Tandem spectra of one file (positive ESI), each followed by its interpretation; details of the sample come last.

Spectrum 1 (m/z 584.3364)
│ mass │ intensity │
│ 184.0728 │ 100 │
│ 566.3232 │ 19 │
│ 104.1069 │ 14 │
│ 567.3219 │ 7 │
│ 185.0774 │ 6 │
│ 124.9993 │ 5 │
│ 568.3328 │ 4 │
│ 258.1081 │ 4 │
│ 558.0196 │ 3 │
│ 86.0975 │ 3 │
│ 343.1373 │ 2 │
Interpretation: Ion C30H51NO8P+, likely [M+H]+ of C30H50NO8P; structure open. Class: Glycerophospholipids. (p = 0.94). Retention 358 s.
Peak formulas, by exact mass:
  m/z 104.1069 C5H14NO+
  m/z 124.9993 C2H6O4P+
  m/z 184.0728 C5H15NO4P+
  m/z 566.3232 C30H49NO7P+ (loss of H2O)

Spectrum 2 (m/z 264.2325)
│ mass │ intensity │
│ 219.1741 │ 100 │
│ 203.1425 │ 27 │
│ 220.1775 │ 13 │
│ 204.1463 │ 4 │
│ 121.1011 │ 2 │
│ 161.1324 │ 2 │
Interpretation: The ion is C17H30NO+. Class: Benzene and substituted derivatives. (p = 1.00). Retention 304 s.
Peak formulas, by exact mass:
  m/z 219.1741 C15H23O+ (loss of C2H7N)

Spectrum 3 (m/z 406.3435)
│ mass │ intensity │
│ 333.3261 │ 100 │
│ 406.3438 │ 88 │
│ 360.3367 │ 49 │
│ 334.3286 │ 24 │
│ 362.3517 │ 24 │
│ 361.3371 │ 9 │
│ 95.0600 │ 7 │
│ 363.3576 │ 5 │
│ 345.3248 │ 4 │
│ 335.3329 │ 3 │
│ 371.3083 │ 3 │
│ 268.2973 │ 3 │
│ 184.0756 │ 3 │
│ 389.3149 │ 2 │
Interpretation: Ion C24H44N3O2+, likely [M+H]+ of C24H43N3O2; structure open. Class: Carboxylic acids and derivatives. (p = 0.99). Retention 402 s.
Peak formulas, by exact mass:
  m/z 95.0600 C5H7N2+
  m/z 333.3261 C22H41N2+ (loss of C2H3NO2)
  m/z 360.3367 C23H42N3+ (loss of CH2O2)
  m/z 362.3517 C23H44N3+ (loss of CO2)
  m/z 406.3438 precursor

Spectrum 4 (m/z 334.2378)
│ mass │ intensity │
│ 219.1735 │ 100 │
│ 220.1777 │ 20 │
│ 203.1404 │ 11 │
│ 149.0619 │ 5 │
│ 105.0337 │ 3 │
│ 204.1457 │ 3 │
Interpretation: The ion is C20H32NO3+. Class: Carboxylic acids and derivatives. (p = 1.00). Retention 303 s.
Peak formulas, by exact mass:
  m/z 219.1735 C15H23O+

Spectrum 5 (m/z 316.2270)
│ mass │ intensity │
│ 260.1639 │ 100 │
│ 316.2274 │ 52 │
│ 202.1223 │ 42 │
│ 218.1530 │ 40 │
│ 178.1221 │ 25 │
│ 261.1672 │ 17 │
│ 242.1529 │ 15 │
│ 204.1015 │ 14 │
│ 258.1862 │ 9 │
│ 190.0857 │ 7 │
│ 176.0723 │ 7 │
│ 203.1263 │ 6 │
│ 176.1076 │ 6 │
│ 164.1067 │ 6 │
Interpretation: Ion C20H30NO2+, likely [M+H]+ of C20H29NO2; structure open. (p = 0.88). Retention 290 s.
Peak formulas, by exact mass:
  m/z 164.1067 C10H14NO+
  m/z 176.1076 C11H14NO+
  m/z 178.1221 C11H16NO+
  m/z 190.0857 C11H12NO2+
  m/z 202.1223 C13H16NO+
  m/z 204.1015 C12H14NO2+
  m/z 218.1530 C14H20NO+ (loss of C6H10O)
  m/z 242.1529 C16H20NO+ (loss of C4H10O)
  m/z 260.1639 C16H22NO2+ (loss of C4H8)
  m/z 316.2274 precursor

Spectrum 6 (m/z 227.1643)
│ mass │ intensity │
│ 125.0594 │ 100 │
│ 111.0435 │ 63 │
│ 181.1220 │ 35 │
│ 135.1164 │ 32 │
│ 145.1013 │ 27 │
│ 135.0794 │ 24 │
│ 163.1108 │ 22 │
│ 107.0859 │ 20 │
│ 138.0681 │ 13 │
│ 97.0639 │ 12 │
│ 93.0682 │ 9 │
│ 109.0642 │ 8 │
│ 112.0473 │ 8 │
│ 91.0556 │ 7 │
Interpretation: Ion C13H23O3+, likely [M+H]+ of C13H22O3; structure open. (p = 0.95). Retention 409 s.
Peak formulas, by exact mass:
  m/z 97.0639 C6H9O+
  m/z 107.0859 C8H11+
  m/z 109.0642 C7H9O+
  m/z 111.0435 C6H7O2+
  m/z 125.0594 C7H9O2+
  m/z 135.1164 C10H15+ (loss of C3H8O3)
  m/z 138.0681 C8H10O2+•
  m/z 145.1013 C11H13+ (loss of C2H10O3)
  m/z 163.1108 C11H15O+ (loss of C2H8O2)
  m/z 181.1220 C11H17O2+ (loss of C2H6O)

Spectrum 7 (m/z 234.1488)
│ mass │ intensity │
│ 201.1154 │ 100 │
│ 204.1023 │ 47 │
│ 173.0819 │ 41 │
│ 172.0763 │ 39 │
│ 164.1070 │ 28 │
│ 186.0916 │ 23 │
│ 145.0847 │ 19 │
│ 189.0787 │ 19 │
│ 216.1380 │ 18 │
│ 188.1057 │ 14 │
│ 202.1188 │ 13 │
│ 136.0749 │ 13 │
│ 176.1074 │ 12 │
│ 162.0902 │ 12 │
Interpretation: The ion is C14H20NO2+. Class: Indoles and derivatives. (p = 1.00). Retention 239 s.
Peak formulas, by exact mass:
  m/z 136.0749 C8H10NO+ (loss of C6H10O)
  m/z 164.1070 C10H14NO+ (loss of C4H6O)
  m/z 172.0763 C11H10NO+ (loss of C3H10O)
  m/z 176.1074 C11H14NO+ (loss of C3H6O)
  m/z 186.0916 C12H12NO+ (loss of C2H8O)
  m/z 201.1154 C13H15NO+•
  m/z 204.1023 C12H14NO2+ (loss of C2H6)
  m/z 216.1380 C14H18NO+ (loss of H2O)

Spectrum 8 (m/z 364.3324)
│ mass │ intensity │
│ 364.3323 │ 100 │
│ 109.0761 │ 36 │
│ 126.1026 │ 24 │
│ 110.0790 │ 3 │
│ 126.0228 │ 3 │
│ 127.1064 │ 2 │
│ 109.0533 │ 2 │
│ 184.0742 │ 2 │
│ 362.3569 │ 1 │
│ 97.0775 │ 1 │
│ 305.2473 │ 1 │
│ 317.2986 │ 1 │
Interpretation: Ion C22H42N3O+, likely [M+H]+ of C22H41N3O; structure open. Class: Fatty Acyls. (p = 0.98). Retention 427 s.
Structure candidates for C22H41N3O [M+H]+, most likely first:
  CCCCCCCCCCCCCCCC(=O)NCCc1cncn1C (in silico) (0.10)
  CCCCCCCCCCCCCCCC(=O)N(C)CCc1c[nH]cn1 (in silico) (0.03)
  none of these (0.87)
Peak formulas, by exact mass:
  m/z 109.0761 C6H9N2+
  m/z 126.1026 C6H12N3+
  m/z 364.3323 precursor

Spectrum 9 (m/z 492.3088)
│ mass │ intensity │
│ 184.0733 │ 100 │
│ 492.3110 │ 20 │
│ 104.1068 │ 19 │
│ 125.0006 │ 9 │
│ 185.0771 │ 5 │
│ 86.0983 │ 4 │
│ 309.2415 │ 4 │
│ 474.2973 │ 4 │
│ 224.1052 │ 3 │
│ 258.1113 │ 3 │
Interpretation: Lipid: LPC 16:2 (C24H46NO7P, [M+H]+). Retention 376 s.
Peak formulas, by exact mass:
  m/z 104.1068 C5H14NO+
  m/z 125.0006 C2H6O4P+
  m/z 184.0733 C5H15NO4P+
  m/z 492.3110 precursor

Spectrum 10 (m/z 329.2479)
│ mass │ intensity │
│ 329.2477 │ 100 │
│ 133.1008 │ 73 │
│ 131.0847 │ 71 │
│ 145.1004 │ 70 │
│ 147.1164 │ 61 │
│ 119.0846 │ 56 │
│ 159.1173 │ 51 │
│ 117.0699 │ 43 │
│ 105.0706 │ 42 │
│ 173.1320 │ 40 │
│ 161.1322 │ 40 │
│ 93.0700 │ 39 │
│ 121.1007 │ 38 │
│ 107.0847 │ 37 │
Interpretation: The ion is C22H33O2+. (p = 1.00). Retention 506 s.
Peak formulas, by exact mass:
  m/z 93.0700 C7H9+
  m/z 105.0706 C8H9+
  m/z 107.0847 C8H11+
  m/z 117.0699 C9H9+
  m/z 119.0846 C9H11+
  m/z 121.1007 C9H13+
  m/z 131.0847 C10H11+
  m/z 133.1008 C10H13+
  m/z 145.1004 C11H13+
  m/z 147.1164 C11H15+
  m/z 159.1173 C12H15+
  m/z 161.1322 C12H17+
  m/z 173.1320 C13H17+
  m/z 329.2477 precursor

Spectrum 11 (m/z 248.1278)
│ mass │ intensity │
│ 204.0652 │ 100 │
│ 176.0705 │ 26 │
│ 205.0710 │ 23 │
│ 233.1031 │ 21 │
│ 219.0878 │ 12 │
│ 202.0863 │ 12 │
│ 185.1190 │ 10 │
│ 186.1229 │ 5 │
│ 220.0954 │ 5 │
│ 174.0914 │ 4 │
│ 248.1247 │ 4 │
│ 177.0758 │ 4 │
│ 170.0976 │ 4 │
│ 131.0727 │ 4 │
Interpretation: Ion C14H18NO3+, likely [M+H]+ of C14H17NO3; structure open. (p = 0.97). Retention 334 s.
Peak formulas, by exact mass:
  m/z 174.0914 C11H12NO+ (loss of C3H6O2)
  m/z 176.0705 C10H10NO2+ (loss of C4H8O)
  m/z 202.0863 C12H12NO2+ (loss of C2H6O)
  m/z 204.0652 C11H10NO3+ (loss of C3H8)

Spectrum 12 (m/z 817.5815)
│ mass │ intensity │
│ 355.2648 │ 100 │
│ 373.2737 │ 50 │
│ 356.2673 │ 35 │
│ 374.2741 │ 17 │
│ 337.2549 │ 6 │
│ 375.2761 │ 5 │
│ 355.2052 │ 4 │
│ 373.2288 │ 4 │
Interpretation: [2M+H]+, C24H40O5, C12CC(O)CCC1(C)C1CC(O)C3(C)C(C(C)CCC(=O)O)CCC3C1C(O)C2, cholic acid [level 2] Could also be Cygnocholic acid (CC(CCC(=O)O)C1CC(O)C2C3C(O)CC4CC(O)CCC4(C)C3CCC12C). Compound class: Lipids and lipid-like molecules / Steroids and steroid derivatives. Retention 345 s.
Peak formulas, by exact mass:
  m/z 373.2737 C24H37O3+

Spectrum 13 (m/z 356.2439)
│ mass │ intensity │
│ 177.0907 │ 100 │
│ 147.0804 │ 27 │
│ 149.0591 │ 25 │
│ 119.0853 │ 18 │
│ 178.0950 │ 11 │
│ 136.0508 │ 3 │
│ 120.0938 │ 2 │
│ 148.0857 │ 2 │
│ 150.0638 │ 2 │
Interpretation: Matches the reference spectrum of Piperonyl butoxide. Formula C19H30O5, ion [M+NH4]+, structure c12cc(CCC)c(COCCOCCOCCCC)cc1OCO2. (Benzodioxoles). Retention 452 s.
Peak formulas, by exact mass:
  m/z 119.0853 C9H11+
  m/z 147.0804 C10H11O+
  m/z 149.0591 C9H9O2+
  m/z 177.0907 C11H13O2+ from *Cc1cc2c(cc1CCC)OCO2

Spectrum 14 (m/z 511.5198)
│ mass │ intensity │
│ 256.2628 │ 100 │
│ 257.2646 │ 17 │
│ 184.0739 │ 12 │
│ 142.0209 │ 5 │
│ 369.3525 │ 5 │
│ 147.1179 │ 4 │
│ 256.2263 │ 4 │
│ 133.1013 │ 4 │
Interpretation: The ion is C32H67N2O2+. (p = 0.94). Retention 500 s.
Peak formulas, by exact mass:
  m/z 256.2628 C16H34NO+

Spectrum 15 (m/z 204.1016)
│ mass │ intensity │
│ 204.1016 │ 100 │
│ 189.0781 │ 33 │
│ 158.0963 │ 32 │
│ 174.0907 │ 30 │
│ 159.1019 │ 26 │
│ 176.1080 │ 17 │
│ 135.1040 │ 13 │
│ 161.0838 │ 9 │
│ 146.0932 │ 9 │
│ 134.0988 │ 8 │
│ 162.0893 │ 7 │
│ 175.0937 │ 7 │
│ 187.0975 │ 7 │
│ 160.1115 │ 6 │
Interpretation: The ion is C12H14NO2+. (p = 0.99). Retention 315 s.
Peak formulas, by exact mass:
  m/z 135.1040 C9H13N+•
  m/z 158.0963 C11H12N+ (loss of CH2O2)
  m/z 160.1115 C11H14N+ (loss of CO2)
  m/z 161.0838 C10H11NO+•
  m/z 174.0907 C11H12NO+ (loss of CH2O)
  m/z 189.0781 C11H11NO2+•
  m/z 204.1016 precursor

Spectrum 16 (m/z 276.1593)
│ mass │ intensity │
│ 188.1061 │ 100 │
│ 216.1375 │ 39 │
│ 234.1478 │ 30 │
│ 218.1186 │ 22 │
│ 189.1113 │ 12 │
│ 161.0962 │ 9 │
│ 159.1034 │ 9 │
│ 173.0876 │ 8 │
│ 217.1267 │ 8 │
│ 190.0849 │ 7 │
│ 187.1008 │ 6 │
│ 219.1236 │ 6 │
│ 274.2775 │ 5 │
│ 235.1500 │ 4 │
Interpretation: The ion is C16H22NO3+. (p = 0.98). Retention 398 s.
Peak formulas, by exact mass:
  m/z 161.0962 C11H13O+
  m/z 188.1061 C12H14NO+ (loss of C4H8O2)
  m/z 216.1375 C14H18NO+ (loss of C2H4O2)
  m/z 234.1478 C14H20NO2+ (loss of C2H2O)

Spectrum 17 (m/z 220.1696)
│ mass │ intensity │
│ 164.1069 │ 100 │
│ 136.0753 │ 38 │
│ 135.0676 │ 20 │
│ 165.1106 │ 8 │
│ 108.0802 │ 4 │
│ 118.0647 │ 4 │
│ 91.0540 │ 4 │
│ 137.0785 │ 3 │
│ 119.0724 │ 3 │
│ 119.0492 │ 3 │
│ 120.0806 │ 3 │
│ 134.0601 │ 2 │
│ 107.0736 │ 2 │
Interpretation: [M+H]+ of 6-Ethoxy-2,3,4-trimethyl-1,2,3,4-tetrahydroquinoline (C14H21NO); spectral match. CCOc1ccc2c(c1)C(C)CC(C)(C)N2. Retention 251 s.
Peak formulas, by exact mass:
  m/z 91.0540 C7H7+ benzyl/tropylium
  m/z 108.0802 C7H10N+
  m/z 118.0647 C8H8N+
  m/z 119.0492 C8H7O+
  m/z 120.0806 C8H10N+
  m/z 134.0601 C8H8NO+ (loss of C6H14)
  m/z 135.0676 C8H9NO+•
  m/z 136.0753 C8H10NO+ (loss of C6H12)
  m/z 164.1069 C10H14NO+ (loss of C4H8)

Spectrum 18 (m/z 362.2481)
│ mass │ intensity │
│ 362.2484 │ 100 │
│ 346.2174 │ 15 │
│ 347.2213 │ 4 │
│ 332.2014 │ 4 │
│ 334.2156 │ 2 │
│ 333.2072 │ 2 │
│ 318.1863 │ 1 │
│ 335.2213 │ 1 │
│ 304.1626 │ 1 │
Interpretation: Best ion formula, uncertain: C25H32NO+. (p = 0.70). Retention 377 s.
Peak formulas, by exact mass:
  m/z 318.1863 C22H24NO+ (loss of C3H8)
  m/z 332.2014 C23H26NO+ (loss of C2H6)
  m/z 333.2072 C23H27NO+•
  m/z 334.2156 C23H28NO+ (loss of C2H4)
  m/z 346.2174 C24H28NO+ (loss of CH4)
  m/z 362.2484 precursor

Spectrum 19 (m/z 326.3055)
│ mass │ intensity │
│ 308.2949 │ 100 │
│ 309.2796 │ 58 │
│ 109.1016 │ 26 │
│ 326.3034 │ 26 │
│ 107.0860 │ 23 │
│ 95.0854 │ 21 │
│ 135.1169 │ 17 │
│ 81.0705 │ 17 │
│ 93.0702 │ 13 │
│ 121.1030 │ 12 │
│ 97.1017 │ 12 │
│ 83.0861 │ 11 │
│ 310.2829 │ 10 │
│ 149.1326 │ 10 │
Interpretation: Best ion formula, uncertain: C20H40NO2+. (p = 0.80). Retention 490 s.
Peak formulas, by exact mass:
  m/z 81.0705 C6H9+
  m/z 83.0861 C6H11+
  m/z 93.0702 C7H9+
  m/z 95.0854 C7H11+
  m/z 97.1017 C7H13+
  m/z 107.0860 C8H11+
  m/z 109.1016 C8H13+
  m/z 135.1169 C10H15+
  m/z 149.1326 C11H17+
  m/z 308.2949 C20H38NO+ (loss of H2O)
  m/z 309.2796 C20H37O2+ (loss of NH3)
  m/z 326.3034 precursor

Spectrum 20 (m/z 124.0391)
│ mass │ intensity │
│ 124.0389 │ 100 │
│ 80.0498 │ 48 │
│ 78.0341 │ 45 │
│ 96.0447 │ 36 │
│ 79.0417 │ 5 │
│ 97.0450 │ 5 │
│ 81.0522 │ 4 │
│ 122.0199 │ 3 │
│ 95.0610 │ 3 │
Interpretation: [M+H]+ of nicotinic acid (C6H5NO2); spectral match. O=C(O)c1cccnc1 The isomer Isonicotinic acid (O=C(O)c1ccncc1) fits about as well. (Organoheterocyclic compounds / Pyridines and derivatives). Retention 20 s.
Peak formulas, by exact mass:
  m/z 78.0341 C5H4N+ (loss of CH2O2)
  m/z 79.0417 C5H5N+•
  m/z 80.0498 C5H6N+ (loss of CO2)
  m/z 96.0447 C5H6NO+ (loss of CO)
  m/z 124.0389 precursor

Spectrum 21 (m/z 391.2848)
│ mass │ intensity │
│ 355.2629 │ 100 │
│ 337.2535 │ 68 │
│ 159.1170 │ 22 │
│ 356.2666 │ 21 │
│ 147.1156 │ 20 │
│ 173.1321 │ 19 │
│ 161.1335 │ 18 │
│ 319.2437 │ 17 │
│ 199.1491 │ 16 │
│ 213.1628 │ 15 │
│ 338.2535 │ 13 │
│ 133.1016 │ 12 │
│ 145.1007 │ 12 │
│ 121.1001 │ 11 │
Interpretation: Ion C24H39O4+, likely [M+H]+ of C24H38O4; structure open. Class: Steroids and steroid derivatives. (p = 0.78). Retention 366 s.
Structure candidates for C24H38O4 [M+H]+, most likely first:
  3beta,6beta-Dihydroxychol-4-en-24-oic Acid, CC(CCC(=O)O)C1CCC2C3CC(O)C4=CC(O)CCC4(C)C3CCC12C (0.06)
  3beta,7beta-Dihydroxychol-5-en-24-oic Acid, CC(CCC(=O)O)C1CCC2C3C(O)C=C4CC(O)CCC4(C)C3CCC12C (0.06)
  none of these (0.88)
Peak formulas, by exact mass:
  m/z 121.1001 C9H13+
  m/z 133.1016 C10H13+
  m/z 145.1007 C11H13+
  m/z 159.1170 C12H15+
  m/z 173.1321 C13H17+
  m/z 213.1628 C16H21+
  m/z 337.2535 C24H33O+ (loss of 3 H2O)
  m/z 355.2629 C24H35O2+ (loss of 2 H2O)

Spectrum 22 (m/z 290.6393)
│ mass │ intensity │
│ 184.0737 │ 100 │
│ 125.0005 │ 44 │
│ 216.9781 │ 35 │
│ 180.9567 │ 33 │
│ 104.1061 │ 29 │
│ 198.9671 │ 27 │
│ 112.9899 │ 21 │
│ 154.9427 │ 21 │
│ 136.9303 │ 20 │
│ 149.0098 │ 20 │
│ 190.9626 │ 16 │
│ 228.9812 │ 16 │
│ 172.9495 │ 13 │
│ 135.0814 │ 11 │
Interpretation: No annotation. Retention 392 s.

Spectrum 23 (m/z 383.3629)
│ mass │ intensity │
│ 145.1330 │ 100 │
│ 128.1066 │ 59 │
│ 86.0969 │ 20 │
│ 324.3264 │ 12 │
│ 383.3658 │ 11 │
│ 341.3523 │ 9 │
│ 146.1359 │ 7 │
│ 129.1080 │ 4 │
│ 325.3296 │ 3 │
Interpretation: Ion C23H47N2O2+, likely [M+H]+ of C23H46N2O2; structure open. (p = 0.99). Retention 489 s.
Structure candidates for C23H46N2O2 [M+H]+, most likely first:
  CCCCCCCCCCCCCCCC(=O)NCCCCCNC(C)=O (in silico) (0.19)
  none of these (0.81)
Peak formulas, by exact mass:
  m/z 86.0969 C5H12N+
  m/z 128.1066 C7H14NO+
  m/z 145.1330 C7H17N2O+
  m/z 324.3264 C21H42NO+ (loss of C2H5NO)
  m/z 341.3523 C21H45N2O+ (loss of C2H2O)
  m/z 383.3658 precursor

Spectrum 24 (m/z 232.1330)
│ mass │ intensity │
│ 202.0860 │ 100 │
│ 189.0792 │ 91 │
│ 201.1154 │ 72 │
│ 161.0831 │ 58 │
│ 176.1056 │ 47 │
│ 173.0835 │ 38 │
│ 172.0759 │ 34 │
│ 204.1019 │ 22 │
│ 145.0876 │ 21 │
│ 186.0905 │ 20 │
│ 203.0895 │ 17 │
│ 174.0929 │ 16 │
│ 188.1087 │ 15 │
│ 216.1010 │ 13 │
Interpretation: The ion is C14H18NO2+. (p = 0.98). Retention 241 s.
Structure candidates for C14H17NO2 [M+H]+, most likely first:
  7-ethoxy-6-methoxy-1,3-dimethylisoquinoline, CCOc1cc2c(C)nc(C)cc2cc1OC (0.04)
  6-ethoxy-7-methoxy-1,3-dimethylisoquinoline, CCOc1cc2cc(C)nc(C)c2cc1OC (0.04)
  Leiokinine A, CCCc1c(OC)c(=O)c2ccccc2n1C (0.03)
  none of these (0.89)
Peak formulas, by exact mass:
  m/z 145.0876 C10H11N+•
  m/z 161.0831 C10H11NO+•
  m/z 172.0759 C11H10NO+ (loss of C3H8O)
  m/z 173.0835 C11H11NO+•
  m/z 186.0905 C12H12NO+ (loss of C2H6O)
  m/z 189.0792 C11H11NO2+•
  m/z 201.1154 C13H15NO+•
  m/z 202.0860 C12H12NO2+ (loss of C2H6)
  m/z 204.1019 C12H14NO2+ (loss of C2H4)
  m/z 216.1010 C13H14NO2+ (loss of CH4)

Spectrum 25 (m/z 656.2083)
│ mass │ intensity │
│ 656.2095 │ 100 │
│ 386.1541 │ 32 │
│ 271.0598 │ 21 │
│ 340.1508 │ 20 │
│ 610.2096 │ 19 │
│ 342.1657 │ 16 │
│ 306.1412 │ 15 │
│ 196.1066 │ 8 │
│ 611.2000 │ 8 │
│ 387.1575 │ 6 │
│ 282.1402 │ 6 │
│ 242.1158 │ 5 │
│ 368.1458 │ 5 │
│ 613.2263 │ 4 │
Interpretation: Unassigned. Retention 221 s.

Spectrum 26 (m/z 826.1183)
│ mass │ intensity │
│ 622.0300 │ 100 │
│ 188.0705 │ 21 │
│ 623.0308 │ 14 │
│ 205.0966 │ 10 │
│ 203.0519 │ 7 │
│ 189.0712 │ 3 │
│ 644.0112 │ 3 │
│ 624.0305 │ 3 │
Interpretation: Unassigned. Retention 58 s.

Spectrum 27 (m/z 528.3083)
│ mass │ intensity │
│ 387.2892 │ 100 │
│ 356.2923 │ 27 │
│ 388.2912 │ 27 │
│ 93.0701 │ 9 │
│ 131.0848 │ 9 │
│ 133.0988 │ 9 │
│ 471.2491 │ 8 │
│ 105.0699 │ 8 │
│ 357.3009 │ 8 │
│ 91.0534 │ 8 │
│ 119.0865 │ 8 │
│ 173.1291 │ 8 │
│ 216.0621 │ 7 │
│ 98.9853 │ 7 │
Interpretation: The ion is C27H47NO7P+. Class: Glycerophospholipids. (p = 1.00). Retention 416 s.
Peak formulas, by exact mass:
  m/z 91.0534 C7H7+
  m/z 93.0701 C7H9+
  m/z 105.0699 C8H9+
  m/z 131.0848 C10H11+
  m/z 216.0621 C5H15NO6P+
  m/z 357.3009 C21H41O4+
  m/z 387.2892 C25H39O3+
  m/z 471.2491 C24H40O7P+ (loss of C3H7N)

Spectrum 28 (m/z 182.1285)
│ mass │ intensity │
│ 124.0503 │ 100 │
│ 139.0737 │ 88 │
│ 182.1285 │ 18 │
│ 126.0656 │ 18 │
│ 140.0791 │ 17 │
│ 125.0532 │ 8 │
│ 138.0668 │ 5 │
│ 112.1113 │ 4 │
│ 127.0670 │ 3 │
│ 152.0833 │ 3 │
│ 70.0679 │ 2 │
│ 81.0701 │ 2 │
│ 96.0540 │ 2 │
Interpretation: Ion C9H16N3O+, likely [M+H]+ of C9H15N3O; structure open. (p = 0.98). Retention 197 s.
Peak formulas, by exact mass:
  m/z 112.1113 C7H14N+ (loss of C2H2N2O)
  m/z 124.0503 C5H6N3O+ (loss of C4H10)
  m/z 126.0656 C5H8N3O+ (loss of C4H8)
  m/z 138.0668 C6H8N3O+ (loss of C3H8)
  m/z 139.0737 C6H9N3O+•
  m/z 182.1285 precursor

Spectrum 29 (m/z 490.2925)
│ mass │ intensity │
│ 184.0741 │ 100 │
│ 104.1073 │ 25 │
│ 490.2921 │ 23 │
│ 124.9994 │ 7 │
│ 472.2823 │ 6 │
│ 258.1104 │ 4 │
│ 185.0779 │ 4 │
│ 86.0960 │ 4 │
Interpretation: [M+H]+ of LPC 16:3, C24H44NO7P (rule-based lipid annotation). Double-bond position and branching are not determined. Retention 360 s.
Peak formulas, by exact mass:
  m/z 104.1073 C5H14NO+
  m/z 124.9994 C2H6O4P+
  m/z 184.0741 C5H15NO4P+
  m/z 258.1104 C8H21NO6P+
  m/z 472.2823 C24H43NO6P+ (loss of H2O)
  m/z 490.2921 precursor

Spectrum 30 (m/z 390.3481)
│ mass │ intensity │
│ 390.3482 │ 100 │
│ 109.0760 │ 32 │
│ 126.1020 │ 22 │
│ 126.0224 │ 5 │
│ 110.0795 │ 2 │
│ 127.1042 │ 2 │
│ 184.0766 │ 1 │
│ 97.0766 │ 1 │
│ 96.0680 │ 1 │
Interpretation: Ion C24H44N3O+, likely [M+H]+ of C24H43N3O; structure open. (p = 0.96). Retention 438 s.
Peak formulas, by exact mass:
  m/z 109.0760 C6H9N2+
  m/z 126.1020 C6H12N3+
  m/z 390.3482 precursor

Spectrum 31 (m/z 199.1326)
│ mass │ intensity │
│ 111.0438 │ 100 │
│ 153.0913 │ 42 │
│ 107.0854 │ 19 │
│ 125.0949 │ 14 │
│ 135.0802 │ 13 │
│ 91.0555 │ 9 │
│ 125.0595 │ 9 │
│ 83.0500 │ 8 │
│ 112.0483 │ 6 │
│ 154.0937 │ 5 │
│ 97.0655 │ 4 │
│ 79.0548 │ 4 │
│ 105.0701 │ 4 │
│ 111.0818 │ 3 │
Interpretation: Ion C11H19O3+, likely [M+H]+ of C11H18O3; structure open. (p = 0.97). Retention 347 s.
Peak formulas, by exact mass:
  m/z 79.0548 C6H7+
  m/z 83.0500 C5H7O+
  m/z 97.0655 C6H9O+
  m/z 107.0854 C8H11+ (loss of C3H8O3)
  m/z 111.0438 C6H7O2+ (loss of C5H12O)
  m/z 125.0595 C7H9O2+ (loss of C4H10O)
  m/z 135.0802 C9H11O+ (loss of C2H8O2)
  m/z 153.0913 C9H13O2+ (loss of C2H6O)

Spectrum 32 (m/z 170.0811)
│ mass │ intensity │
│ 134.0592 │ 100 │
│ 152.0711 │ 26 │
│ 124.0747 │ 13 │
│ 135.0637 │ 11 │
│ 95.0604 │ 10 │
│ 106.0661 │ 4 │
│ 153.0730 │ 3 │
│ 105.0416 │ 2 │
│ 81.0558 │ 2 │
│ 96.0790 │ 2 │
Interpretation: The ion is C8H12NO3+. Another ion of the same compound would help confirm this. (p = 0.98). Retention 22 s.
Peak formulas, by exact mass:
  m/z 124.0747 C7H10NO+ (loss of CH2O2)
  m/z 134.0592 C8H8NO+ (loss of 2 H2O)
  m/z 152.0711 C8H10NO2+ (loss of H2O)

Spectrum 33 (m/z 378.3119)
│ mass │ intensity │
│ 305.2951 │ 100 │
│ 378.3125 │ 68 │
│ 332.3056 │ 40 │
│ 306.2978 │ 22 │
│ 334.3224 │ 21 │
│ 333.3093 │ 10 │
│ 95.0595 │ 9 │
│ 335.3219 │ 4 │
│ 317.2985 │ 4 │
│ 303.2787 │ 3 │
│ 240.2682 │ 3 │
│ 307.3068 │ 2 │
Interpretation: Ion C22H40N3O2+, likely [M+H]+ of C22H39N3O2; structure open. Class: Carboxylic acids and derivatives. (p = 0.97). Retention 365 s.
Structure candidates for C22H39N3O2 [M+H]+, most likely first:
  CCCCCCCCCCCCCCCC1NC(C(=O)O)Cc2[nH]cnc21 (in silico) (0.19)
  none of these (0.81)
Peak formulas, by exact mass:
  m/z 95.0595 C5H7N2+
  m/z 305.2951 C20H37N2+ (loss of C2H3NO2)
  m/z 332.3056 C21H38N3+ (loss of CH2O2)
  m/z 334.3224 C21H40N3+ (loss of CO2)
  m/z 378.3125 precursor

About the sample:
Source given for the study: food metagenome
MS platform: maXis
Extract: ethanol-water (19:1)
Food category: food_source_complex
Setting: solid material, frozen
Method: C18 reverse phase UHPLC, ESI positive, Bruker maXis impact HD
Material: Fish_based_zoo
Title: GFOP - Food - Beverage - Data set 1
MassIVE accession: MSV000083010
